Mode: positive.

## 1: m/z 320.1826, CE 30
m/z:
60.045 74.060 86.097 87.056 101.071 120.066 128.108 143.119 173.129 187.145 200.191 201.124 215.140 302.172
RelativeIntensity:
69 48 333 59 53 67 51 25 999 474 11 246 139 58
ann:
[C2H6NO+] [C3H8NO+] [C5H12N+] [C3H7N2O+] [C4H9N2O+] [C4H10NO3+] [C7H14NO+ (loss of C6H12N2O5)] - [C8H17N2O2+ (loss of C5H9NO4)] [C9H19N2O2+ (loss of C4H7NO4)] - [C9H17N2O3+ (loss of C4H9NO3)] [C10H19N2O3+ (loss of C3H7NO3)] [C13H24N3O5+ (loss of H2O)]
-> Ion C13H26N3O6+, likely [M+H]+ of C13H25N3O6; structure open. Estimated probability 1.00. Retention time: 489 s.
Possible structures for C13H25N3O6 [M+H]+ (probability): 6% Thr-Leu-Ser, CC(C)CC(NC(=O)C(N)C(C)O)C(=O)NC(CO)C(=O)O; 4% Ser-Leu-Thr, CC(C)CC(NC(=O)C(N)CO)C(=O)NC(C(=O)O)C(C)O; 90% something else

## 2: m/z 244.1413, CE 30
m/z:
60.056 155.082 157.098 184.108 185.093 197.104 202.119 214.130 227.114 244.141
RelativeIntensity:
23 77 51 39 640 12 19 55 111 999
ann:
- [C7H11N2O2+ (loss of C2H7N3O)] [C7H13N2O2+ (loss of C2H5N3O)] [C8H14N3O2+ (loss of CH4N2O)] [C8H13N2O3+ (loss of CH5N3)] - - [C8H16N5O2+ (loss of CH2O)] [C9H15N4O3+ (loss of NH3)] [C9H18N5O3+ (precursor)]
-> Ion C9H18N5O3+, likely [M+H]+ of C9H17N5O3; structure open. Estimated probability 1.00. Retention time: 491 s.
Possible structures for C9H17N5O3 [M+H]+ (probability): 11% N=C(N)NCCCC1NC(=O)C(CO)NC1=O (in silico); 89% something else

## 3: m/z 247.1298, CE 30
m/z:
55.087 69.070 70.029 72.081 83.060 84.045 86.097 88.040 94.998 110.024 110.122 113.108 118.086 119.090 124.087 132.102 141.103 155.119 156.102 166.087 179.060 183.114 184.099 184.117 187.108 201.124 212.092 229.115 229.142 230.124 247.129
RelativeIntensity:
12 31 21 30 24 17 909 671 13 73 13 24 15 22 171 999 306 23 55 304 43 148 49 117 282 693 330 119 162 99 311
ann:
- [C5H9+ (loss of C5H10N2O5)] [C3H4NO+ (loss of C7H15NO4)] [C4H10N+ (loss of C6H9NO5)] - [C4H6NO+ (loss of C6H13NO4)] [C5H12N+ (loss of C5H7NO5)] [C3H6NO2+ (loss of C7H13NO3)] - [C5H4NO2+ (loss of C5H15NO3)] - [C6H13N2+ (loss of C4H6O5)] - - - [C6H14NO2+ (loss of C4H5NO3)] [C7H13N2O+ (loss of C3H6O4)] [C8H15N2O+ (loss of C2H4O4)] [C8H14NO2+ (loss of C2H5NO3)] [C9H12NO2+ (loss of CH7NO3)] - [C9H15N2O2+ (loss of CH2O2 + H2O)] - - [C8H15N2O3+ (loss of C2H4O2)] [C9H17N2O3+ (loss of CH2O2)] [C10H14NO4+ (loss of H2O + NH3)] - - - [C10H19N2O5+ (precursor)]
-> Level 3: C10H18N2O5 | [M+H]+ | aspartylleucine or isomer | CC(C)CC(NC(=O)C(N)CC(=O)O)C(=O)O. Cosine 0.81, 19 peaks. Retention time: 491 s.

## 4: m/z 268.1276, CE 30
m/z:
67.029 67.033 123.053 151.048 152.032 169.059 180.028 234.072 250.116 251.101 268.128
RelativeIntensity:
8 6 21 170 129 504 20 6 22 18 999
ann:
- - [C4H8N2NaO+ (loss of C6H11NO3)] [C5H8N2NaO2+ (loss of C5H11NO2)] [C5H7NNaO3+ (loss of C5H12N2O)] [C5H10N2NaO3+ (loss of C5H9NO)] - - [C10H17N3NaO3+ (loss of H2O)] - [C10H19N3NaO4+ (precursor)]
-> Ion C10H19N3NaO4+, likely [M+Na]+ of C10H19N3O4; structure open. Estimated probability 0.98. Retention time: 493 s.
Possible structures for C10H19N3O4 [M+Na]+ (probability): 29% H-Val-Gln-OH, CC(C)C(N)C(=O)NC(CCC(N)=O)C(=O)O; 6% Glutaminyl-Valine, CC(C)C(NC(=O)C(N)CCC(N)=O)C(=O)O; 65% something else

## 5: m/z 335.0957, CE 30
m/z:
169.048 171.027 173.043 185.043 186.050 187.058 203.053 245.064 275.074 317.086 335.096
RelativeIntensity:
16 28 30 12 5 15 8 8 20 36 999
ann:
[C6H10NaO4+ (loss of C5H10O6)] [C5H8NaO5+ (loss of C6H12O5)] [C5H10NaO5+ (loss of C6H10O5)] [C6H10NaO5+ (loss of C5H10O5)] - [C6H12NaO5+ (loss of C5H8O5)] [C6H12NaO6+ (loss of C5H8O4)] [C8H14NaO7+ (loss of C3H6O3)] [C9H16NaO8+ (loss of C2H4O2)] [C11H18NaO9+ (loss of H2O)] [C11H20NaO10+ (precursor)]
-> Ion C11H20NaO10+, likely [M+Na]+ of C11H20O10; structure open. Estimated probability 0.99. Retention time: 493 s.

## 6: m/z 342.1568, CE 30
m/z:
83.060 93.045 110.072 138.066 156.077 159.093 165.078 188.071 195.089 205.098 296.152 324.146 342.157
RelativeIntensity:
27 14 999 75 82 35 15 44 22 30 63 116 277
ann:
[C4H7N2+ (piece *Cc1c[nH]cn1)] - [C5H8N3+ histidine immonium] [C6H8N3O+ (piece *C(=O)C(N)Cc1c[nH]cn1)] [C6H10N3O2+ (loss of C11H10N2O)] [C10H11N2+ tryptophan immonium] [C7H9N4O+ (loss of C10H11NO2)] [C11H10NO2+ (piece *C(Cc1c[nH]c2ccccc12)C(=O)O)] [C8H11N4O2+ (loss of C9H9NO)] [C11H13N2O2+ (piece *NC(Cc1c[nH]c2ccccc12)C(=O)O)] [C16H18N5O+ (loss of CH2O2)] [C17H18N5O2+ (loss of H2O)] [C17H20N5O3+ (precursor)]
-> His Trp from METLIN, C17H19N5O3, [M+H]+, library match (level 2). SMILES NC(Cc1c[nH]cn1)C(=O)NC(Cc1c[nH]c2ccccc12)C(=O)O. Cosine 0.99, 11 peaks. Retention time: 494 s.

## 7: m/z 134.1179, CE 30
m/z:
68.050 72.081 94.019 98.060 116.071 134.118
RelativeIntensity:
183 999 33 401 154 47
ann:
[C4H6N+ (loss of C2H10O2)] [C4H10N+ (loss of C2H6O2)] - - - [C6H16NO2+ (precursor)]
-> Ion C6H16NO2+, likely [M+H]+ of C6H15NO2; structure open. Estimated probability 0.97. Retention time: 496 s.
Possible structures for C6H15NO2 [M+H]+ (probability): 12% 2-(2-(Dimethylamino)ethoxy)ethanol, CN(C)CCOCCO; 10% 2-[2-(ethylamino)ethoxy]ethanol, CCNCCOCCO; 78% something else

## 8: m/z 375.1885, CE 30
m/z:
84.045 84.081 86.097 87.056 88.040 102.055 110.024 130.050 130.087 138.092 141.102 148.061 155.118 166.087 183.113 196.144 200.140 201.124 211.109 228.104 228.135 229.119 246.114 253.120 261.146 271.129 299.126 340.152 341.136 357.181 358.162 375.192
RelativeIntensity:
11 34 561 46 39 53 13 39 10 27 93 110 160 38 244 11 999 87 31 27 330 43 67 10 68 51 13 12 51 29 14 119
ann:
- - [C5H12N+] [C3H7N2O+] - [C4H8NO2+] - - - - [C7H13N2O+] [C5H10NO4+] [C8H15N2O+] - [C9H15N2O2+ (loss of C6H12N2O5)] - [C9H18N3O2+ (loss of C6H9NO5)] [C9H17N2O3+ (loss of C6H10N2O4)] - - [C10H18N3O3+ (loss of C5H9NO4)] [C10H17N2O4+ (loss of C5H10N2O3)] [C14H16NO3+ (loss of CH11N3O4)] - [C11H21N2O5+ (loss of C4H6N2O2)] [C12H19N2O5+ (loss of C3H8N2O2)] - - - - - [C15H27N4O7+ (precursor)]
-> Ion C15H27N4O7+, likely [M+H]+ of C15H26N4O7; structure open. Estimated probability 0.99. Retention time: 497 s.

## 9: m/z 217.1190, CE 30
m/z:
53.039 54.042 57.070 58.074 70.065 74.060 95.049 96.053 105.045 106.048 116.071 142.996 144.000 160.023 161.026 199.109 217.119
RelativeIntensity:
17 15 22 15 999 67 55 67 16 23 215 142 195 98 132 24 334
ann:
- - - - [C4H8N+ (loss of C5H9NO4)] [C3H8NO+ (loss of C6H9NO3)] [C6H7O+ (loss of C3H10N2O3)] - - - [C5H10NO2+ (loss of C4H7NO2)] - - - - - [C9H17N2O4+ (precursor)]
-> Ion C9H17N2O4+, likely [M+H]+ of C9H16N2O4; structure open. Estimated probability 0.93. Retention time: 501 s.
Possible structures for C9H16N2O4 [M+H]+ (probability): 47% prolylthreonine, CC(O)C(NC(=O)C1CCCN1)C(=O)O; 4% H-thr-pro-oh, CC(O)C(N)C(=O)N1CCCC1C(=O)O; 49% something else

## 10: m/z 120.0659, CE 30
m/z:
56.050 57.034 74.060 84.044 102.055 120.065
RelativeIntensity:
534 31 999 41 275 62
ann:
[C3H6N+ (loss of CH2O2 + H2O)] - [C3H8NO+ (loss of CH2O2)] [C4H6NO+ (loss of 2 H2O)] [C4H8NO2+ (loss of H2O)] [C4H10NO3+ (precursor)]
-> Ion C4H10NO3+, likely [M+H]+ of C4H9NO3; structure open. Estimated probability 1.00. Retention time: 503 s.
Possible structures for C4H9NO3 [M+H]+ (probability): 16% threonine, CC(O)C(N)C(=O)O; 84% something else

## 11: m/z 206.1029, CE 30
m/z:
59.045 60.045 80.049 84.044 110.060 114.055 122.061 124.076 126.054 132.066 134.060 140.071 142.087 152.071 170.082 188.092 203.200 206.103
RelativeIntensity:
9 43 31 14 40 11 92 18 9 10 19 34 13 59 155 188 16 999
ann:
- [C2H6NO+ (loss of C6H10O4)] [C5H6N+ (loss of C3H10O5)] [C4H6NO+ (loss of C4H10O4)] [C6H8NO+ (loss of C2H8O4)] [C5H8NO2+ (loss of C3H8O3)] [C7H8NO+ (loss of CH8O4)] [C7H10NO+ (loss of CH6O4)] [C6H8NO2+ (loss of C2H8O3)] [C5H10NO3+ (loss of C3H6O2)] [C8H8NO+ (loss of H8O4)] [C7H10NO2+ (loss of CH6O3)] [C7H12NO2+ (loss of CH2O2 + H2O)] [C8H10NO2+ (loss of 3 H2O)] [C8H12NO3+ (loss of 2 H2O)] [C8H14NO4+ (loss of H2O)] - [C8H16NO5+ (precursor)]
-> Ion C8H16NO5+, likely [M+H]+ of C8H15NO5; structure open. Estimated probability 0.86. Retention time: 503 s.
Possible structures for C8H15NO5 [M+H]+ (probability): 27% Casuarine, OCC1C(O)C(O)C2C(O)C(O)CN12; 6% uniflorine A, OC1CN2CC(O)C(O)C2C(O)C1O; 4% O=CC1C(O)C(O)C(O)CN1CCO; 63% something else

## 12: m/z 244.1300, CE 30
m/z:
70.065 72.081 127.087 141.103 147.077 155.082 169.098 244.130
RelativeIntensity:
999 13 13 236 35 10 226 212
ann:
[C4H8N+ (loss of C6H10N2O4)] - - [C7H13N2O+ (loss of C3H5NO3)] - - [C8H13N2O2+ (loss of C2H5NO2)] [C10H18N3O4+ (precursor)]
-> Ion C10H18N3O4+, likely [M+H]+ of C10H17N3O4; structure open. Estimated probability 0.99. Retention time: 504 s.
Possible structures for C10H17N3O4 [M+H]+ (probability): 21% Gly-Pro-Ala, CC(NC(=O)C1CCCN1C(=O)CN)C(=O)O; 5% Pro-Ala-Gly, CC(NC(=O)C1CCCN1)C(=O)NCC(=O)O; 74% something else

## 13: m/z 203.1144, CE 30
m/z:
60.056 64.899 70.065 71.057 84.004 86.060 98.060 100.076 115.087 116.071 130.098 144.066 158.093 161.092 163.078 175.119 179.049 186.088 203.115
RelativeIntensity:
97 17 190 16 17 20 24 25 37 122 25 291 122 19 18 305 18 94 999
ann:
- - [C4H8N+ (loss of C3H7N3O3)] - - [C4H8NO+ (loss of C3H7N3O2)] [C5H8NO+ (loss of C2H7N3O2)] [C5H10NO+ (loss of C2H5N3O2)] [C5H11N2O+ (loss of C2H4N2O2)] [C5H10NO2+ (loss of C2H5N3O)] [C5H12N3O+ (loss of C2H3NO2)] [C6H10NO3+ (loss of CH5N3)] [C6H12N3O2+ (loss of CH3NO)] [C6H13N2O3+ (loss of CH2N2)] - [C6H15N4O2+ (loss of CO)] - [C7H12N3O3+ (loss of NH3)] [C7H15N4O3+ (precursor)]
-> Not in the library, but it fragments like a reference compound (CCC(=O)NC(CCCN=C(N)N)C(=O)O) offset by -28.0313 = -C2H4. That gives C7H14N4O3 ([M+H]+). Treat the relationship as a lead only. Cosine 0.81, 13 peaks. Retention time: 505 s.

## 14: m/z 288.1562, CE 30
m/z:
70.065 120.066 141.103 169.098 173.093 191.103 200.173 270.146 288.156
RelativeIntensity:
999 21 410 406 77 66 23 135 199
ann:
[C4H8N+] - [C7H13N2O+ (loss of C5H9NO4)] [C8H13N2O2+ (loss of C4H9NO3)] [C7H13N2O3+ (loss of C5H9NO2)] [C7H15N2O4+ (loss of C5H7NO)] - [C12H20N3O4+ (loss of H2O)] [C12H22N3O5+ (precursor)]
-> Ion C12H22N3O5+, likely [M+H]+ of C12H21N3O5; structure open. Estimated probability 1.00. Retention time: 506 s.
Possible structures for C12H21N3O5 [M+H]+ (probability): 50% Pro-Ala-Thr, CC(NC(=O)C1CCCN1)C(=O)NC(C(=O)O)C(C)O; 50% something else

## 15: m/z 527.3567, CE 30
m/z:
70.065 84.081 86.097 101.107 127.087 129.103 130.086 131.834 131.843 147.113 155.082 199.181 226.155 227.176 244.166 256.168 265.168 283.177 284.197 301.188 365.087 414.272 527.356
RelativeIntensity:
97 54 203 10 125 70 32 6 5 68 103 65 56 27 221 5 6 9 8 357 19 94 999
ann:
[C4H8N+] [C5H10N+] [C5H12N+] - [C6H11N2O+] [C6H13N2O+] [C6H12NO2+] - - [C6H15N2O2+] [C7H11N2O2+] [C11H23N2O+] [C11H20N3O2+] [C12H23N2O2+] [C11H22N3O3+] - - - - [C13H25N4O4+] - [C19H36N5O5+ (loss of C6H11NO)] [C25H47N6O6+ (precursor)]
-> Ion C25H47N6O6+, likely [M+H]+ of C25H46N6O6; structure open. Likely class: Polypeptides. Estimated probability 0.99. Retention time: 506 s.

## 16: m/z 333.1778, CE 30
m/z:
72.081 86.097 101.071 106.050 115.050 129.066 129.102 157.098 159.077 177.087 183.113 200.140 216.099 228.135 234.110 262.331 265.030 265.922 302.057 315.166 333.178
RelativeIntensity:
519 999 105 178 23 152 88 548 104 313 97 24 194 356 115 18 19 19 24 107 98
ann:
[C4H10N+] [C5H12N+] [C4H9N2O+] [C3H8NO3+] - [C5H9N2O2+] [C6H13N2O+] [C7H13N2O2+ (loss of C6H12N2O4)] [C6H11N2O3+ (loss of C7H14N2O3)] [C6H13N2O4+ (loss of C7H12N2O2)] [C9H15N2O2+ (loss of C4H10N2O4)] - [C8H14N3O4+ (loss of C5H11NO2)] [C10H18N3O3+ (loss of C3H7NO3)] - - - - - - [C13H25N4O6+ (precursor)]
-> Ion C13H25N4O6+, likely [M+H]+ of C13H24N4O6; structure open. Estimated probability 0.99. Retention time: 507 s.
Possible structures for C13H24N4O6 [M+H]+ (probability): 22% CC(NC(=O)CNC(=O)C(N)C(C)C)C(=O)NC(CO)C(=O)O (in silico); 78% something else

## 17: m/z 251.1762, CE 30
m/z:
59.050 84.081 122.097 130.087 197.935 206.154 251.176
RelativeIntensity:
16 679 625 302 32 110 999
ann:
- [C5H10N+ (loss of C9H13NO2)] [C8H12N+ (loss of C6H11NO2)] [C6H12NO2+ (loss of C8H11N)] - [C13H20NO+ (loss of CH3NO)] [C14H23N2O2+ (precursor)]
-> Composition C14H23N2O2+; not identified further. Estimated probability 1.00. Retention time: 511 s.
Possible structures (probability): 34% 2-amino-6-(5-ethyl-2-methylpyridin-1-ium-1-yl)hexanoic acid, CCc1ccc(C)[n+](CCCCC(N)C(=O)O)c1 as [M]+; 4% 6-amino-2-(2-phenylethylamino)hexanoic acid, NCCCCC(NCCc1ccccc1)C(=O)O as [M+H]+; 62% something else

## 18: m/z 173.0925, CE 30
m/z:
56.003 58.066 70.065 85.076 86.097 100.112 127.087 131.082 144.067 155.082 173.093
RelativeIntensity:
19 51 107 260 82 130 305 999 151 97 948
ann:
- [C3H8N+ (loss of C4H5NO3)] [C4H8N+ (loss of C3H5NO3)] [C4H9N2+ (loss of C3H4O3)] [C5H12N+ (loss of C2HNO3)] - [C6H11N2O+ (loss of CH2O2)] [C5H11N2O2+ (loss of C2H2O)] [C6H10NO3+ (loss of CH3N)] [C7H11N2O2+ (loss of H2O)] [C7H13N2O3+ (precursor)]
-> Composition C7H13N2O3+; not identified further. Likely class: Carboxylic acids and derivatives. Estimated probability 1.00. Retention time: 512 s.

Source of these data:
Organism: Homo sapiens
Acquired on: Thermo Q Exactive Plus Orbitrap
Material: jejunum lumen supernatant
Time: time point 7
Method: HILIC, positive mode
Sample metadata: factor: Time point 7
Dataset: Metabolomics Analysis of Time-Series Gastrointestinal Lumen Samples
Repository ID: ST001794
